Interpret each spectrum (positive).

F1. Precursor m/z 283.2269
# STRONG, 30-70%
57.0703 [C4H9+] / 69.0701 [C5H9+] / 71.0857 [C5H11+] / 81.0701 [C6H9+] / 83.0856 [C6H11+] / 97.1013 [C7H13+ (loss of C10H18O3)] / 107.0858 [C8H11+ (loss of C9H20O3)] / 109.1014 [C8H13+ (loss of C9H18O3)] / 121.1014 / 123.1170 [C9H15+ (loss of C8H16O3)] / 135.1171 [C10H15+ (loss of C7H16O3)] / 149.1327 [C11H17+ (loss of C6H14O3)] / 215.1799 [C16H23+ (loss of CH8O3)] / 233.1905 [C16H25O+ (loss of CH6O2)] / 247.2425 / 265.2531
# VERY STRONG, above 70% of base peak
95.0857 [C7H11+ (loss of C10H20O3)] / 251.2010 [C16H27O2+ (loss of CH4O)]
Interpretation: The ion is C17H31O3+. tR 22.6 min.

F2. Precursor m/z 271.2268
# WEAK, below 10%
57.0702 / 67.0544 / 69.0700 [C5H9+] / 71.0493 / 81.0700 [C6H9+ (loss of C10H22O3)] / 83.0857 [C6H11+ (loss of C10H20O3)] / 95.0856 [C7H11+ (loss of C9H20O3)] / 97.1013 [C7H13+ (loss of C9H18O3)] / 109.1014 [C8H13+ (loss of C8H18O3)] / 111.1169 / 123.1170 [C9H15+ (loss of C7H16O3)] / 133.1012 / 137.1325 / 147.1170 / 217.1957 [C16H25+ (loss of 3 H2O)] / 235.2064 [C16H27O+ (loss of 2 H2O)]
# MEDIUM, 10-30%
253.2165 [C16H29O2+ (loss of H2O)]
# VERY STRONG, above 70% of base peak
225.2216 [C15H29O+ (loss of CH2O2)]
Interpretation: The ion is C16H31O3+. Class: Fatty Acyls. tR 22.6 min.

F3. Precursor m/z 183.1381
# WEAK, below 10%
55.0546 [C4H7+ (loss of C7H12O2)] / 57.0702 [C4H9+ (loss of C7H10O2)] / 67.0544 [C5H7+ (loss of C6H12O2)] / 68.9973 [C3HO2+ (loss of C8H18)] / 69.0700 [C5H9+ (loss of C6H10O2)] / 81.0700 [C6H9+ (loss of C5H10O2)] / 95.0493 [C6H7O+ (loss of C5H12O)] / 95.0856 [C7H11+ (loss of C4H8O2)] / 97.1013 [C7H13+ (loss of C4H6O2)] / 98.9842 / 99.0442 [C5H7O2+ (loss of C6H12)] / 105.0337 / 123.0806 [C8H11O+ (loss of C3H8O)] / 123.1170 [C9H15+ (loss of C2H4O2)] / 127.0756 [C7H11O2+ (loss of C4H8)]
# MEDIUM, 10-30%
71.0129 [C3H3O2+ (loss of C8H16)] / 113.0598 [C6H9O2+ (loss of C5H10)]
# VERY STRONG, above 70% of base peak
183.1382 [C11H19O2+ (precursor)]
Interpretation: C11H19O2+; most likely C11H18O2 as [M+H]+. No structure assigned. tR 22.4 min.
Possible structures for C11H18O2 [M+H]+ (probability): 0.18 2-hexyl-2,3-dihydropyran-4-one, CCCCCCC1CC(=O)C=CO1 | 0.04 4-hexyl-3-hydroxycyclopent-2-en-1-one, CCCCCCC1CC(=O)C=C1O | 0.04 3-methyl-2-pentyl-2,3-dihydropyran-4-one, CCCCCC1OC=CC(=O)C1C | 0.04 2-methyl-2-pentyl-3H-pyran-4-one, CCCCCC1(C)CC(=O)C=CO1 | 0.70 none of these

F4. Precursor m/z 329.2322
# WEAK, below 10%
81.0702 [C6H9+] / 107.0854 [C8H11+] / 121.1014 / 125.0965 [C8H13O+] / 135.1171 [C10H15+ (loss of C8H18O5)] / 139.1119 [C9H15O+ (loss of C9H18O4)] / 153.1276 [C10H17O+ (loss of C8H16O4)] / 163.1117 [C11H15O+ (loss of C7H18O4)] / 181.1225 [C11H17O2+ (loss of C7H16O3)] / 203.1283 [C10H19O4+ (loss of C8H14O)] / 297.2061 [C17H29O4+ (loss of CH4O)]
# MEDIUM, 10-30%
98.9843 / 199.1330 [C11H19O3+ (loss of C7H14O2)] / 279.2328 / 293.2116 [C18H29O3+ (loss of 2 H2O)] / 329.2292 [C18H33O5+ (precursor)]
# STRONG, 30-70%
71.0857 [C5H11+]
# VERY STRONG, above 70% of base peak
99.0805 [C6H11O+]
Interpretation: The ion is C18H33O5+. tR 22.3 min.

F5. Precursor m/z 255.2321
# STRONG, 30-70%
57.0702 [C4H9+ (loss of C12H22O2)] / 69.0700 [C5H9+ (loss of C11H22O2)] / 71.0857 [C5H11+ (loss of C11H20O2)] / 81.0699 [C6H9+ (loss of C10H22O2)] / 83.0856 [C6H11+ (loss of C10H20O2)] / 85.1013 [C6H13+ (loss of C10H18O2)] / 95.0856 [C7H11+ (loss of C9H20O2)] / 97.0650 [C6H9O+ (loss of C10H22O)] / 97.1012 [C7H13+ (loss of C9H18O2)] / 107.0856 [C8H11+ (loss of C8H20O2)] / 121.1010 / 135.1169 [C10H15+ (loss of C6H16O2)] / 137.1325 [C10H17+ (loss of C6H14O2)] / 163.1484
# VERY STRONG, above 70% of base peak
149.1324 / 215.9521 / 219.2107 [C16H27+ (loss of 2 H2O)] / 237.2216 [C16H29O+ (loss of H2O)]
Interpretation: The ion is C16H31O2+. tR 23.2 min.

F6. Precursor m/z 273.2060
# WEAK, below 10%
55.0546 / 57.0702 [C4H9+] / 73.0649 / 83.0493 / 97.0649 [C6H9O+ (loss of C9H20O3)] / 101.0599 [C5H9O2+ (loss of C10H20O2)] / 147.0654 [C6H11O4+ (loss of C9H18)] / 217.0218 / 259.1911
# MEDIUM, 10-30%
71.0856 [C5H11+]
# STRONG, 30-70%
111.0441 [C6H7O2+ (loss of C9H22O2)] / 115.0755 [C6H11O2+ (loss of C9H18O2)] / 129.0547 [C6H9O3+ (loss of C9H20O)] / 143.0705 [C7H11O3+ (loss of C8H18O)]
# VERY STRONG, above 70% of base peak
161.0810 [C7H13O4+ (loss of C8H16)]
Interpretation: C15H29O4+; most likely C15H28O4 as [M+H]+. No structure assigned. tR 22.8 min.

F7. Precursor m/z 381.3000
# WEAK, below 10%
55.0546 [C4H7+] / 67.0544 [C5H7+] / 93.0699 [C7H9+] / 107.0856 [C8H11+] / 111.1169 [C8H15+] / 123.1168 [C9H15+] / 135.1169 [C10H15+] / 149.1328 [C11H17+] / 247.2426 [C18H31+ (loss of C5H10O4)]
# MEDIUM, 10-30%
69.0700 [C5H9+] / 81.0701 [C6H9+] / 83.0856 [C6H11+] / 95.0857 [C7H11+] / 97.1014 [C7H13+] / 109.1013 [C8H13+] / 121.1013 / 265.2531 [C18H33O+ (loss of C5H8O3)]
# VERY STRONG, above 70% of base peak
381.3004 [C23H41O4+ (precursor)]
Interpretation: The ion is C23H41O4+. Class: Glycerolipids. tR 23.0 min.

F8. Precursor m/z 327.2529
# WEAK, below 10%
57.0702 [C4H9+] / 67.0545 [C5H7+] / 81.0699 [C6H9+] / 93.0699 [C7H9+] / 135.1169 [C10H15+ (loss of C9H20O4)] / 147.1169 [C11H15+ (loss of C8H20O4)] / 151.1120 [C10H15O+ (loss of C9H20O3)] / 165.1279 [C11H17O+ (loss of C8H18O3)] / 249.2220 [C17H29O+ (loss of C2H6O3)] / 327.2508 [C19H35O4+ (precursor)]
# MEDIUM, 10-30%
98.9842 / 109.1015 [C8H13+] / 127.1118 [C8H15O+] / 133.1009 [C10H13+ (loss of C9H22O4)] / 179.1435 [C12H19O+ (loss of C7H16O3)] / 309.2422 [C19H33O3+ (loss of H2O)]
# STRONG, 30-70%
277.2164 [C18H29O2+ (loss of CH6O2)]
# VERY STRONG, above 70% of base peak
295.2268 [C18H31O3+ (loss of CH4O)]
Interpretation: The ion is C19H35O4+. This ion alone may not settle the call. tR 22.7 min.

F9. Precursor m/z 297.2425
# MEDIUM, 10-30%
69.0701 [C5H9+] / 81.0700 [C6H9+] / 93.0701 [C7H9+] / 109.1012 [C8H13+ (loss of C10H20O3)] / 123.1168 [C9H15+ (loss of C9H18O3)] / 137.1328 [C10H17+ (loss of C8H16O3)] / 149.1326 [C11H17+ (loss of C7H16O3)] / 243.2109 [C18H27+ (loss of 3 H2O)]
# STRONG, 30-70%
83.0856 [C6H11+] / 95.0856 [C7H11+] / 107.0857 [C8H11+ (loss of C10H22O3)] / 121.1014 / 135.1170 [C10H15+ (loss of C8H18O3)] / 167.1431 [C11H19O+ (loss of C7H14O2)] / 183.1380 [C11H19O2+ (loss of C7H14O)] / 261.2215 [C18H29O+ (loss of 2 H2O)] / 279.2320 [C18H31O2+ (loss of H2O)]
# VERY STRONG, above 70% of base peak
233.2267 [C17H29+ (loss of CH2O2 + H2O)]
Interpretation: The ion is C18H33O3+. tR 22.7 min.

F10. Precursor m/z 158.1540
# WEAK, below 10%
57.0703 [C4H9+ (loss of C5H11NO)] / 90.9767
# MEDIUM, 10-30%
102.0915 [C5H12NO+ (loss of C4H8)]
# VERY STRONG, above 70% of base peak
158.1542 [C9H20NO+ (precursor)]
Interpretation: C9H20NO+; most likely C9H19NO as [M+H]+. No structure assigned. tR 23.1 min.

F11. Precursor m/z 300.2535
# WEAK, below 10%
81.0700 [C6H9+] / 95.0857 [C7H11+] / 97.1014 [C7H13+] / 107.0856 [C8H11+ (loss of C9H23NO3)] / 113.0963 [C7H13O+ (loss of C10H21NO2)] / 121.1014 / 123.1171 [C9H15+ (loss of C8H19NO3)] / 135.1169 [C10H15+ (loss of C7H19NO3)] / 153.1275 [C10H17O+ (loss of C7H17NO2)] / 155.1068 [C9H15O2+ (loss of C8H19NO)] / 215.1806 [C16H23+ (loss of CH11NO3)] / 223.2064 [C15H27O+ (loss of C2H7NO2)]
# MEDIUM, 10-30%
109.1014 [C8H13+ (loss of C9H21NO3)] / 205.1956 [C15H25+ (loss of C2H9NO3)] / 233.1905 [C16H25O+ (loss of CH9NO2)] / 283.2271 [C17H31O3+ (loss of NH3)]
# STRONG, 30-70%
125.0962 [C8H13O+ (loss of C9H21NO2)]
# VERY STRONG, above 70% of base peak
251.2008 [C16H27O2+ (loss of CH7NO)]
Interpretation: The ion is C17H34NO3+. tR 23.2 min.

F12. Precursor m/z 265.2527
# WEAK, below 10%
57.0702 [C4H9+] / 67.0544 [C5H7+ (loss of C13H26O)] / 93.0700 [C7H9+ (loss of C11H24O)] / 107.0857 [C8H11+ (loss of C10H22O)] / 111.1169 [C8H15+ (loss of C10H18O)]
# MEDIUM, 10-30%
69.0701 [C5H9+ (loss of C13H24O)] / 81.0701 [C6H9+ (loss of C12H24O)] / 83.0855 [C6H11+ (loss of C12H22O)] / 95.0856 [C7H11+ (loss of C11H22O)] / 97.1013 [C7H13+ (loss of C11H20O)] / 109.1014 [C8H13+ (loss of C10H20O)] / 121.1014 / 123.1169 [C9H15+ (loss of C9H18O)] / 135.1170 [C10H15+ (loss of C8H18O)] / 149.1327 [C11H17+ (loss of C7H16O)] / 163.1482 [C12H19+ (loss of C6H14O)]
# STRONG, 30-70%
247.2423 [C18H31+ (loss of H2O)]
# VERY STRONG, above 70% of base peak
265.2530 [C18H33O+ (precursor)]
Interpretation: The ion is C18H33O+. tR 22.5 min.

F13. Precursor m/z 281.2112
# MEDIUM, 10-30%
71.0858 [C5H11+] / 81.0700 [C6H9+] / 95.0856 [C7H11+ (loss of C10H18O3)] / 99.0807 [C6H11O+ (loss of C11H18O2)] / 107.0856 [C8H11+ (loss of C9H18O3)] / 109.1013 [C8H13+ (loss of C9H16O3)] / 119.0857 [C9H11+ (loss of C8H18O3)] / 121.1014 / 123.0806 [C8H11O+ (loss of C9H18O2)] / 147.1172 [C11H15+ (loss of C6H14O3)] / 161.1326 [C12H17+ (loss of C5H12O3)] / 213.1641 [C16H21+ (loss of CH8O3)] / 281.2102 [C17H29O3+ (precursor)]
# STRONG, 30-70%
133.1012 [C10H13+ (loss of C7H16O3)]
# VERY STRONG, above 70% of base peak
137.0962 [C9H13O+ (loss of C8H16O2)] / 203.1797 [C15H23+ (loss of C2H6O3)] / 231.1745 [C16H23O+ (loss of CH6O2)] / 249.1852 [C16H25O2+ (loss of CH4O)]
Interpretation: The ion is C17H29O3+. tR 22.7 min.

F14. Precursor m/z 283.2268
# WEAK, below 10%
71.0857 [C5H11+] / 123.1170 [C9H15+ (loss of C8H16O3)] / 135.1171 [C10H15+ (loss of C7H16O3)] / 283.2267 [C17H31O3+ (precursor)]
# MEDIUM, 10-30%
81.0700 [C6H9+] / 85.1013 [C6H13+ (loss of C11H18O3)] / 95.0856 [C7H11+ (loss of C10H20O3)] / 99.0805 [C6H11O+ (loss of C11H20O2)] / 109.1013 [C8H13+ (loss of C9H18O3)] / 121.1013 / 139.1119 [C9H15O+ (loss of C8H16O2)] / 141.0912 [C8H13O2+ (loss of C9H18O)] / 233.1902 [C16H25O+ (loss of CH6O2)]
# STRONG, 30-70%
113.0962 [C7H13O+ (loss of C10H18O2)] / 141.1275 [C9H17O+ (loss of C8H14O2)] / 223.2060 [C15H27O+ (loss of C2H4O2)] / 251.2009 [C16H27O2+ (loss of CH4O)]
# VERY STRONG, above 70% of base peak
155.1068 [C9H15O2+ (loss of C8H16O)]
Interpretation: The ion is C17H31O3+. tR 23.1 min.

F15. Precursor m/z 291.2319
# WEAK, below 10%
161.1327 [C12H17+ (loss of C7H14O2)]
# MEDIUM, 10-30%
69.0700 [C5H9+] / 79.0544 [C6H7+] / 81.0700 [C6H9+] / 93.0700 [C7H9+ (loss of C12H22O2)] / 95.0856 [C7H11+ (loss of C12H20O2)] / 107.0858 [C8H11+ (loss of C11H20O2)] / 133.1013 [C10H13+ (loss of C9H18O2)] / 147.1168 [C11H15+ (loss of C8H16O2)] / 159.1170 [C12H15+ (loss of C7H16O2)] / 163.1484 [C12H19+ (loss of C7H12O2)] / 173.1326 [C13H17+ (loss of C6H14O2)] / 185.1151 / 259.2053 [C18H27O+ (loss of CH4O)]
# STRONG, 30-70%
121.1014 / 135.1171 [C10H15+ (loss of C9H16O2)] / 149.1326 [C11H17+ (loss of C8H14O2)]
# VERY STRONG, above 70% of base peak
291.2316 [C19H31O2+ (precursor)]
Interpretation: The ion is C19H31O2+. tR 22.5 min.

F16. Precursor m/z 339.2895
# WEAK, below 10%
55.0546 [C4H7+] / 57.0338 [C3H5O+] / 57.0702 [C4H9+] / 67.0544 [C5H7+] / 69.0700 [C5H9+] / 71.0857 [C5H11+] / 81.0700 [C6H9+] / 107.0858 [C8H11+] / 111.1168 [C8H15+] / 121.1014 / 125.0964 [C8H13O+] / 135.1171 [C10H15+] / 265.2527 [C18H33O+ (loss of C3H6O2)]
# MEDIUM, 10-30%
83.0857 [C6H11+] / 95.0857 [C7H11+] / 97.1014 [C7H13+] / 109.1013 [C8H13+]
# VERY STRONG, above 70% of base peak
339.2896 [C21H39O3+ (precursor)]
Interpretation: The ion is C21H39O3+. tR 23.0 min.

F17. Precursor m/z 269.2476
# MEDIUM, 10-30%
57.0702 [C4H9+] / 69.0700 [C5H9+] / 81.0700 [C6H9+ (loss of C11H24O2)] / 93.0701 [C7H9+ (loss of C10H24O2)] / 95.0856 [C7H11+ (loss of C10H22O2)] / 107.0857 [C8H11+ (loss of C9H22O2)] / 109.1014 [C8H13+ (loss of C9H20O2)] / 123.1170 [C9H15+ (loss of C8H18O2)] / 125.0963 [C8H13O+ (loss of C9H20O)] / 163.1483 / 269.2478 [C17H33O2+ (precursor)]
# STRONG, 30-70%
83.0856 [C6H11+ (loss of C11H22O2)] / 97.1013 [C7H13+ (loss of C10H20O2)] / 121.1013 / 135.1170 [C10H15+ (loss of C7H18O2)] / 149.1328 / 237.2216 [C16H29O+ (loss of CH4O)]
# VERY STRONG, above 70% of base peak
219.2110 [C16H27+ (loss of CH6O2)]
Interpretation: The ion is C17H33O2+. tR 23.3 min.

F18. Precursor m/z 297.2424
# MEDIUM, 10-30%
57.0702 [C4H9+] / 67.0544 [C5H7+] / 69.0701 [C5H9+] / 83.0857 [C6H11+] / 93.0701 [C7H9+] / 123.1168 [C9H15+ (loss of C9H18O3)] / 127.1117 [C8H15O+ (loss of C10H18O2)] / 135.1171 [C10H15+ (loss of C8H18O3)] / 141.1277 [C9H17O+ (loss of C9H16O2)] / 183.1380 [C11H19O2+ (loss of C7H14O)] / 251.2373 [C17H31O+ (loss of CH2O2)] / 261.2218 [C18H29O+ (loss of 2 H2O)] / 297.2403 [C18H33O3+ (precursor)]
# STRONG, 30-70%
81.0700 [C6H9+] / 95.0856 [C7H11+] / 109.1013 [C8H13+ (loss of C10H20O3)] / 169.1224 [C10H17O2+ (loss of C8H16O)]
# VERY STRONG, above 70% of base peak
279.2321 [C18H31O2+ (loss of H2O)]
Interpretation: The ion is C18H33O3+. tR 22.4 min.

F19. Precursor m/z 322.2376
# WEAK, below 10%
105.8706 / 138.1278 [C9H16N+ (loss of C10H16O3)] / 204.0316 / 249.1133 / 289.0357
# MEDIUM, 10-30%
71.0857 [C5H11+] / 97.1014 [C7H13+] / 99.0805 [C6H11O+] / 107.0855 [C8H11+] / 125.0964 [C8H13O+ (loss of C11H19NO2)] / 135.0807 [C9H11O+ (loss of C10H21NO2)] / 164.1069 [C10H14NO+ (loss of C9H18O2)] / 203.1282 / 224.1644 [C13H22NO2+ (loss of C6H10O)] / 262.2164 [C17H28NO+ (loss of C2H4O2)]
# VERY STRONG, above 70% of base peak
192.1385 [C12H18NO+ (loss of C7H14O2)] / 290.2117 [C18H28NO2+ (loss of CH4O)] / 322.2381 [C19H32NO3+ (precursor)]
Interpretation: C19H32NO3+; most likely C19H31NO3 as [M+H]+. No structure assigned. Class: Organooxygen compounds. tR 22.8 min.

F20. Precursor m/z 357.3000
# MEDIUM, 10-30%
57.0702 [C4H9+] / 67.0544 [C5H7+] / 69.0700 [C5H9+] / 83.0856 [C6H11+] / 107.0857 [C8H11+] / 111.1168 [C8H15+] / 123.1168 [C9H15+] / 149.1328 [C11H17+] / 163.1485 [C12H19+ (loss of C9H22O4)]
# STRONG, 30-70%
81.0700 [C6H9+] / 95.0857 [C7H11+] / 97.1013 [C7H13+] / 109.1013 [C8H13+] / 121.1014 / 135.1170 [C10H15+] / 247.2426 [C18H31+ (loss of C3H10O4)]
# VERY STRONG, above 70% of base peak
265.2528 [C18H33O+ (loss of C3H8O3)] / 339.2897 [C21H39O3+ (loss of H2O)]
Interpretation: [M+H]+ of MG 18:1, C21H40O4; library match, given at the level the spectrum supports. Double-bond position and branching are not determined. tR 22.6 min.

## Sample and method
Source given for the study: environmental samples
Study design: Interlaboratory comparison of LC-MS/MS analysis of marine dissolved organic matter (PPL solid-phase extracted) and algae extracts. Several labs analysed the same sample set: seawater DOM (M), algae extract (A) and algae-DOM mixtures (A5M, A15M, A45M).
Run details: extract: PPL solid-phase extraction; material: algae extract; method: laboratory 24
Project: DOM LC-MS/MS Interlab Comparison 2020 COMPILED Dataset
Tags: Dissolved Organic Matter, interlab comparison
